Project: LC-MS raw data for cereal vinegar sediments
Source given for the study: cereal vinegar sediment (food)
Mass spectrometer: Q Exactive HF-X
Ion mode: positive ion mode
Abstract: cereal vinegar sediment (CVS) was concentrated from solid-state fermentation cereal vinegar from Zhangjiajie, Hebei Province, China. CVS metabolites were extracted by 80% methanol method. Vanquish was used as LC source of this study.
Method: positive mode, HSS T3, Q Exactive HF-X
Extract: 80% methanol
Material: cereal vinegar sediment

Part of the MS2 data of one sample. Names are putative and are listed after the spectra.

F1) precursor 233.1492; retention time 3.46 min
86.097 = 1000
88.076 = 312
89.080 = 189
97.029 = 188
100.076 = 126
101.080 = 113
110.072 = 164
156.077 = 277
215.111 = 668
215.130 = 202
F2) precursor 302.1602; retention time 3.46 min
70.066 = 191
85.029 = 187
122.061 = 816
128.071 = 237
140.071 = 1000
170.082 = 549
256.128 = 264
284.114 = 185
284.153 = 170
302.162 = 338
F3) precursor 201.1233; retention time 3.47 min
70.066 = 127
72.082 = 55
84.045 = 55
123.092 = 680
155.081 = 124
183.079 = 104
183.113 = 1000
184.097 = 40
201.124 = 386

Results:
F1 (233.1492): Composition C10H21N2O4+; not identified further.
Peak assignments: m/z 100.076 C5H10NO+ (C5H11NO3 lost); m/z 97.029 C5H5O2+ (C5H16N2O2 lost); m/z 88.076 C4H10NO+ (C6H11NO3 lost); m/z 86.097 C5H12N+ (C5H9NO4 lost)
F2 (302.1602): Likely formula C14H23NO6 ([M+H]+, ion C14H24NO6+).
Peak assignments: m/z 302.162 precursor; m/z 170.082 C8H12NO3+ (C6H12O3 lost); m/z 140.071 C7H10NO2+ (C7H14O4 lost); m/z 128.071 C6H10NO2+ (C8H14O4 lost); m/z 122.061 C7H8NO+ (C7H16O5 lost); m/z 85.029 C4H5O2+; m/z 70.066 C4H8N+
F3 (201.1233): Composition C9H17N2O3+; not identified further.
Peak assignments: m/z 201.124 precursor; m/z 184.097 C9H14NO3+ (NH3 lost); m/z 183.113 C9H15N2O2+ (H2O lost); m/z 155.081 C7H11N2O2+ (C2H6O lost); m/z 123.092 C7H11N2+ (C2H6O3 lost); m/z 84.045 C4H6NO+ (C5H11NO2 lost); m/z 72.082 C4H10N+ (C5H7NO3 lost); m/z 70.066 C4H8N+ (C5H9NO3 lost)
